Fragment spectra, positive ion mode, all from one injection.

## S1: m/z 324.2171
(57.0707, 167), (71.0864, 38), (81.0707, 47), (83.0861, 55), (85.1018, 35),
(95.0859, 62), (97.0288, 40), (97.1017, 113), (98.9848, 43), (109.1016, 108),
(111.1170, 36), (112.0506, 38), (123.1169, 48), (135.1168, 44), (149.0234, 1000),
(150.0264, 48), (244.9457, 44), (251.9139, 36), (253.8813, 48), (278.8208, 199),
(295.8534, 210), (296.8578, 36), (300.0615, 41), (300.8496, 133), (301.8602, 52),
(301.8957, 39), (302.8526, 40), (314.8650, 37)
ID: Likely formula C18H26O4 ([M+NH4]+, ion C18H30NO4+). Class: Benzene and substituted derivatives. Retention 78 s.
Chance of each structure for C18H26O4 [M+NH4]+: Decyl hydrogen phthalate, CCCCCCCCCCOC(=O)c1ccccc1C(=O)O 6%; Dipentyl phthalate, CCCCCOC(=O)c1ccccc1C(=O)OCCCCC 5%; Monoisodecyl phthalate, CC(C)CCCCCCCOC(=O)c1ccccc1C(=O)O 3%; something else 86%
Assigned peaks: 149.0234 C8H5O3+; 135.1168 C10H15+; 123.1169 C9H15+; 109.1016 C8H13+; 97.1017 C7H13+; 95.0859 C7H11+; 83.0861 C6H11+; 81.0707 C6H9+; 57.0707 C4H9+

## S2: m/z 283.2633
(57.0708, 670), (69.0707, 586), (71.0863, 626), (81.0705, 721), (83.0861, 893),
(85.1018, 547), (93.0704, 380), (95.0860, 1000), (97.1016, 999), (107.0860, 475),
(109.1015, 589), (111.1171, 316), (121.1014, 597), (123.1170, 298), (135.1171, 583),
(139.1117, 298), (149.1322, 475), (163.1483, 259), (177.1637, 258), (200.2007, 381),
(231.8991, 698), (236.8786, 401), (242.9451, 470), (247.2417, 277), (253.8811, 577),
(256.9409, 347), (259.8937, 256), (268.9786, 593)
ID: The ion is C18H35O2+. Retention 85 s.
Assigned peaks: 247.2417 C18H31+; 149.1322 C11H17+; 139.1117 C9H15O+; 135.1171 C10H15+; 123.1170 C9H15+; 121.1014 C9H13+; 111.1171 C8H15+; 109.1015 C8H13+; 107.0860 C8H11+; 97.1016 C7H13+; 95.0860 C7H11+; 93.0704 C7H9+; 85.1018 C6H13+; 83.0861 C6H11+; 81.0705 C6H9+; 71.0863 C5H11+; 69.0707 C5H9+; 57.0708 C4H9+

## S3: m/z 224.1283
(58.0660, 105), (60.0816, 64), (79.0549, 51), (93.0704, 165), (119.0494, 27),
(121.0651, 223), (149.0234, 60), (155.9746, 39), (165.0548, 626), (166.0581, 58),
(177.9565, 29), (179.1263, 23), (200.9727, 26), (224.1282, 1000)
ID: The ion is C12H18NO3+. Retention 89 s.
Assigned peaks: 224.1282 C12H18NO3+ precursor; 165.0548 C9H9O3+; 121.0651 C8H9O+; 119.0494 C8H7O+; 93.0704 C7H9+; 79.0549 C6H7+; 60.0816 C3H10N+; 58.0660 C3H8N+

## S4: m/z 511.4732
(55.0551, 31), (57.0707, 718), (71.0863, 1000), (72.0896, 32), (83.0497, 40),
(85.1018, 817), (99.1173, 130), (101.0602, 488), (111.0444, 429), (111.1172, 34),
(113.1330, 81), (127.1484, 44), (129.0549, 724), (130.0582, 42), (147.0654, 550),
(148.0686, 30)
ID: The ion is C32H63O4+. Class: Fatty Acyls. Retention 101 s.
Assigned peaks: 147.0654 C6H11O4+; 129.0549 C6H9O3+; 127.1484 C9H19+; 113.1330 C8H17+; 111.0444 C6H7O2+; 101.0602 C5H9O2+; 99.1173 C7H15+; 85.1018 C6H13+; 83.0497 C5H7O+; 71.0863 C5H11+; 57.0707 C4H9+

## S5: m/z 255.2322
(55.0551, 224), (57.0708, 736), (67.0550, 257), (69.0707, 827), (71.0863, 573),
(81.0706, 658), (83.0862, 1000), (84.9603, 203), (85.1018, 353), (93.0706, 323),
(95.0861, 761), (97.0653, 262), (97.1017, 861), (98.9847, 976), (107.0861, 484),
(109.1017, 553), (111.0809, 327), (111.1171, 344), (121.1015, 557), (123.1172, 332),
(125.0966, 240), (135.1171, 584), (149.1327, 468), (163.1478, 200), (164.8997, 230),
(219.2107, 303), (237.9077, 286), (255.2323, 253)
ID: The ion is C16H31O2+. Retention 108 s.
Assigned peaks: 255.2323 C16H31O2+ precursor; 219.2107 C16H27+; 135.1171 C10H15+; 125.0966 C8H13O+; 123.1172 C9H15+; 121.1015 C9H13+; 111.1171 C8H15+; 111.0809 C7H11O+; 109.1017 C8H13+; 107.0861 C8H11+; 97.1017 C7H13+; 97.0653 C6H9O+; 95.0861 C7H11+; 93.0706 C7H9+; 85.1018 C6H13+; 83.0862 C6H11+; 81.0706 C6H9+; 71.0863 C5H11+; 69.0707 C5H9+; 67.0550 C5H7+; 57.0708 C4H9+; 55.0551 C4H7+

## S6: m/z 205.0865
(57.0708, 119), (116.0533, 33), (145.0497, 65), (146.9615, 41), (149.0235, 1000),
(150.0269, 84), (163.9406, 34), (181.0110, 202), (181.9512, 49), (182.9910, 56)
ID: The ion is C12H13O3+. Retention 138 s.
Chance of each structure for C12H14O4 [M+H-H2O]+: Diethyl phthalate, CCOC(=O)c1ccccc1C(=O)OCC 13%; Monobutyl phthalate, CCCCOC(=O)c1ccccc1C(=O)O 5%; something else 82%
Assigned peaks: 149.0235 C8H5O3+; 57.0708 C4H9+

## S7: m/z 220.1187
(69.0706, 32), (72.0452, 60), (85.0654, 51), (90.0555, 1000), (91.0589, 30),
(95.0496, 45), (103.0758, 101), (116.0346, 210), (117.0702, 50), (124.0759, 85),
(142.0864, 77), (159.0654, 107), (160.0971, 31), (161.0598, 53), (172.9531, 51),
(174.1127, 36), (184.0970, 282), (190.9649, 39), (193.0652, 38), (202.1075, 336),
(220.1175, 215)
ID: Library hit: pantothenic acid; C9H17NO5; [M+H]+; CC(C)(CO)C(O)C(=O)NCCC(=O)O. Class: Organooxygen compounds. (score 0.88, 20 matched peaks). Retention 145 s.
Assigned peaks: 220.1175 C9H18NO5+ precursor; 202.1075 C9H16NO4+; 184.0970 C9H14NO3+; 174.1127 C8H16NO3+; 160.0971 C7H14NO3+ from *CNC(=O)C(O)C(C)(C)CO; 142.0864 C7H12NO2+; 124.0759 C7H10NO+; 116.0346 C4H6NO3+ from *C(=O)NCCC(=O)O; 103.0758 C5H11O2+ from *C(O)C(C)(C)CO; 95.0496 C6H7O+; 90.0555 C3H8NO2+; 85.0654 C5H9O+; 72.0452 C3H6NO+; 69.0706 C5H9+

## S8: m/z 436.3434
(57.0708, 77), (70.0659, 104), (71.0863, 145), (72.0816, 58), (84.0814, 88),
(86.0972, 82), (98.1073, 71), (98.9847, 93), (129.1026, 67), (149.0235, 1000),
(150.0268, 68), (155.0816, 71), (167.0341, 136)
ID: Likely formula C26H42O4 ([M+NH4]+, ion C26H46NO4+). Class: Benzene and substituted derivatives. Retention 148 s.
Assigned peaks: 167.0341 C8H7O4+; 149.0235 C8H5O3+; 71.0863 C5H11+; 57.0708 C4H9+

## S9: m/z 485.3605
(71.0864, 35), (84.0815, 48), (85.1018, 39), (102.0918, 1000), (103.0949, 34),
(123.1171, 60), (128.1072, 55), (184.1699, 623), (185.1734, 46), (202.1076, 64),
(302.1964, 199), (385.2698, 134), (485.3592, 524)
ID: Likely formula C26H48N2O6 ([M+H]+, ion C26H49N2O6+). Class: Piperidines. Retention 148 s.
Chance of each structure for C26H48N2O6 [M+H]+: CC1(C)CC(OC(=O)CCC(=O)OC2CC(C)(C)N(CCO)C(C)(C)C2)CC(C)(C)N1CCO 49%; CCON1C(C)(C)CC(OC(=O)CCC(=O)OC2CC(C)(C)N(OCC)C(C)(C)C2)CC1(C)C 5%; something else 46%
Assigned peaks: 485.3592 C26H49N2O6+ precursor; 385.2698 C20H37N2O5+; 302.1964 C15H28NO5+; 202.1076 C9H16NO4+; 184.1699 C11H22NO+; 128.1072 C7H14NO+; 123.1171 C9H15+; 102.0918 C5H12NO+; 84.0815 C5H10N+

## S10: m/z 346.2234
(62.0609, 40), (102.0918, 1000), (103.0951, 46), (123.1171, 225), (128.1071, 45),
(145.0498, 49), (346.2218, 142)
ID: Likely formula C17H31NO6 ([M+H]+, ion C17H32NO6+). Retention 153 s.
Chance of each structure for C17H31NO6 [M+H]+: CC1(C)CC(OC(=O)CCC(=O)OCCO)CC(C)(C)N1CCO (in silico) 16%; CC1(C)CC(OCCOC(=O)CCC(=O)O)CC(C)(C)N1CCO (in silico) 5%; something else 79%
Assigned peaks: 346.2218 C17H32NO6+ precursor; 145.0498 C6H9O4+; 128.1071 C7H14NO+; 123.1171 C9H15+; 102.0918 C5H12NO+; 62.0609 C2H8NO+

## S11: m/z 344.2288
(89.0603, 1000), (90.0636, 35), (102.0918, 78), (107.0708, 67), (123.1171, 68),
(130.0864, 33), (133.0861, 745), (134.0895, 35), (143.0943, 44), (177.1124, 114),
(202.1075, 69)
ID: C14H30O8, seen as [M+NH4]+; assigned to heptaethylene glycol, OCCOCCOCCOCCOCCOCCOCCO. Class: Organooxygen compounds. Retention 159 s.
Chance of each structure for C14H30O8 [M+NH4]+: heptaethylene glycol, OCCOCCOCCOCCOCCOCCOCCO 93%; something else 7%
Assigned peaks: 177.1124 C8H17O4+ from *CCOCCOCCOCCO; 133.0861 C6H13O3+ from *CCOCCOCCO; 123.1171 C9H15+; 107.0708 C4H11O3+ from *OCCOCCO; 89.0603 C4H9O2+ from *CCOCCO

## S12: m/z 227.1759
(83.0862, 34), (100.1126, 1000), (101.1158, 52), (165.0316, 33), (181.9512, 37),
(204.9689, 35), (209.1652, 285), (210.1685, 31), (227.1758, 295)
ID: The ion is C12H23N2O2+. Retention 161 s.
Assigned peaks: 227.1758 C12H23N2O2+ precursor; 209.1652 C12H21N2O+; 100.1126 C6H14N+

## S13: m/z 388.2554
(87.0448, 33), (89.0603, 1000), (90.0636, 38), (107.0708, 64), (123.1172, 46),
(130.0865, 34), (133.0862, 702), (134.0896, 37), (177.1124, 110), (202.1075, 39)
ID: C16H34O9, seen as [M+NH4]+; assigned to Octaethylene glycol, OCCOCCOCCOCCOCCOCCOCCOCCO. Class: Organooxygen compounds. Retention 162 s.
Chance of each structure for C16H34O9 [M+NH4]+: Octaethylene glycol, OCCOCCOCCOCCOCCOCCOCCOCCO 90%; something else 10%
Assigned peaks: 177.1124 C8H17O4+ from *CCOCCOCCOCCO; 133.0862 C6H13O3+ from *CCOCCOCCO; 123.1172 C9H15+; 107.0708 C4H11O3+ from *OCCOCCO; 89.0603 C4H9O2+ from *CCOCCO

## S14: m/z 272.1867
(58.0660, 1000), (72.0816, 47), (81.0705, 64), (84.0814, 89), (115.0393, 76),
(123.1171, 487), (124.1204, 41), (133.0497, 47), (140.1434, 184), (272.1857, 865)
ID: Likely formula C14H25NO4 ([M+H]+, ion C14H26NO4+). Class: Fatty Acyls. Retention 165 s.
Chance of each structure for C14H25NO4 [M+H]+: COC(=O)CCC(=O)OC1CC(C)(C)NC(C)(C)C1 25%; CC1(C)CC(OC(=O)CCCC(=O)O)CC(C)(C)N1 23%; CC(CC(=O)OC1CC(C)(C)NC(C)(C)C1)C(=O)O 4%; something else 48%
Assigned peaks: 272.1857 C14H26NO4+ precursor; 140.1434 C9H18N+; 133.0497 C5H9O4+; 123.1171 C9H15+; 115.0393 C5H7O3+; 84.0814 C5H10N+; 81.0705 C6H9+; 72.0816 C4H10N+; 58.0660 C3H8N+

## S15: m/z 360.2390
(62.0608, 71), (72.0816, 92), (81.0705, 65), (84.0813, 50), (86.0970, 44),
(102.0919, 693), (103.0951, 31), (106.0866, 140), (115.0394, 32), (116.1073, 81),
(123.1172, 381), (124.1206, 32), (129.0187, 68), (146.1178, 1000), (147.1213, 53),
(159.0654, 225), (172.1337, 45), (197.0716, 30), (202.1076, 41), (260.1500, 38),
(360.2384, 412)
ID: Likely formula C18H33NO6 ([M+H]+, ion C18H34NO6+). Retention 167 s.
Chance of each structure for C18H33NO6 [M+H]+: COC(=O)CCC(=O)OC1CC(C)(C)N(OCC(C)(C)O)C(C)(C)C1 4%; CC(C)(O)CON1C(C)(C)CC(OC(=O)CCCC(=O)O)CC1(C)C 3%; CC1(C)CC(O)CC(C)(C)N1CCOCCOC(=O)CCCC(=O)O (in silico) 3%; something else 90%
Assigned peaks: 360.2384 C18H34NO6+ precursor; 202.1076 C9H16NO4+; 172.1337 C9H18NO2+; 159.0654 C7H11O4+; 146.1178 C7H16NO2+; 129.0187 C5H5O4+; 123.1172 C9H15+; 116.1073 C6H14NO+; 106.0866 C4H12NO2+; 102.0919 C5H12NO+; 86.0970 C5H12N+; 84.0813 C5H10N+; 81.0705 C6H9+; 72.0816 C4H10N+; 62.0608 C2H8NO+

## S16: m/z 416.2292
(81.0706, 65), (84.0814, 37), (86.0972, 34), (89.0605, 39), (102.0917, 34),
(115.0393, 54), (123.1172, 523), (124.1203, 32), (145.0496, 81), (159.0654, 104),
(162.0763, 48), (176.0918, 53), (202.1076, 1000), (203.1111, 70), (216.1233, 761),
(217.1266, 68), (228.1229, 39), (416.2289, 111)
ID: Likely formula C20H33NO8 ([M+H]+, ion C20H34NO8+). Retention 169 s.
Assigned peaks: 416.2289 C20H34NO8+ precursor; 216.1233 C10H18NO4+; 202.1076 C9H16NO4+; 176.0918 C7H14NO4+; 162.0763 C6H12NO4+; 159.0654 C7H11O4+; 145.0496 C6H9O4+; 123.1172 C9H15+; 115.0393 C5H7O3+; 81.0706 C6H9+

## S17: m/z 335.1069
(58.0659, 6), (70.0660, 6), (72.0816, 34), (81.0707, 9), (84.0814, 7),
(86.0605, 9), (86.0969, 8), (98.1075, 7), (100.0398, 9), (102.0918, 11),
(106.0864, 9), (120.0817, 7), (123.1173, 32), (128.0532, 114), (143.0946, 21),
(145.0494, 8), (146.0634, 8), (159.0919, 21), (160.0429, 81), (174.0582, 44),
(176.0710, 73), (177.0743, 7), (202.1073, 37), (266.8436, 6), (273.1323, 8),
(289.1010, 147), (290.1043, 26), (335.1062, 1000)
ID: C16H18N2O4S, [M+H]+: Penicillin G or an isomer (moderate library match). CC1(C)SC2C(NC(=O)Cc3ccccc3)C(=O)N2C1C(=O)O. Compound class: Carboxylic acids and derivatives. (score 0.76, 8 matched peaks). Retention 170 s.
Assigned peaks: 335.1062 C16H19N2O4S+ precursor; 289.1010 C15H17N2O2S+; 176.0710 C10H10NO2+; 174.0582 C7H12NO2S+; 160.0429 C6H10NO2S+; 159.0919 C10H11N2+; 146.0634 C6H12NOS+; 128.0532 C6H10NS+; 100.0398 C4H6NO2+

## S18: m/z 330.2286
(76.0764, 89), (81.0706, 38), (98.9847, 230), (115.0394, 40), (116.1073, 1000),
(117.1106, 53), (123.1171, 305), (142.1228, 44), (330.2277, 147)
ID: Likely formula C17H31NO5 ([M+H]+, ion C17H32NO5+). Class: Fatty Acyls. Retention 171 s.
Chance of each structure for C17H31NO5 [M+H]+: COCCN1C(C)(C)CC(OC(=O)CCCC(=O)O)CC1(C)C (in silico) 9%; COCCN1C(C)(C)CC(OC(=O)CCC(=O)OC)CC1(C)C (in silico) 6%; something else 85%
Assigned peaks: 330.2277 C17H32NO5+ precursor; 142.1228 C8H16NO+; 123.1171 C9H15+; 116.1073 C6H14NO+; 115.0394 C5H7O3+; 76.0764 C3H10NO+

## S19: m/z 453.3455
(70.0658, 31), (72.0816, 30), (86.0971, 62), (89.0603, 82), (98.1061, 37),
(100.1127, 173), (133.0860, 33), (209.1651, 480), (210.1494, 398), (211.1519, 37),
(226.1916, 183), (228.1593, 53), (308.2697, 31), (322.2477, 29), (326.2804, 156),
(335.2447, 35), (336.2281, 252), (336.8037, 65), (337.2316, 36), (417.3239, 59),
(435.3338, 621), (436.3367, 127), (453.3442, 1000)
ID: The ion is C24H45N4O4+. Class: Lactams. Retention 174 s.
Assigned peaks: 453.3442 C24H45N4O4+ precursor; 435.3338 C24H43N4O3+; 417.3239 C24H41N4O2+; 336.2281 C18H30N3O3+; 335.2447 C18H31N4O2+; 326.2804 C18H36N3O2+; 308.2697 C18H34N3O+; 226.1916 C12H24N3O+; 210.1494 C12H20NO2+; 209.1651 C12H21N2O+; 100.1127 C6H14N+; 86.0971 C5H12N+; 72.0816 C4H10N+; 70.0658 C4H8N+

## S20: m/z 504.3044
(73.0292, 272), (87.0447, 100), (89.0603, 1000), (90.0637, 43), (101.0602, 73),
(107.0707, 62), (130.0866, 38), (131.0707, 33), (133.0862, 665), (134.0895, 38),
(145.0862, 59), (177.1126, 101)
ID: Likely formula C21H42O12 ([M+NH4]+, ion C21H46NO12+). Class: Carboxylic acids and derivatives. Retention 177 s.
Assigned peaks: 177.1126 C8H17O4+; 145.0862 C7H13O3+; 133.0862 C6H13O3+; 107.0707 C4H11O3+; 101.0602 C5H9O2+; 89.0603 C4H9O2+; 87.0447 C4H7O2+; 73.0292 C3H5O2+

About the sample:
Source: Mus musculus
MS platform: Q Exactive Plus
This injection: strain: Neuro-2a; treatment: acetamiprid; material: cells
Project: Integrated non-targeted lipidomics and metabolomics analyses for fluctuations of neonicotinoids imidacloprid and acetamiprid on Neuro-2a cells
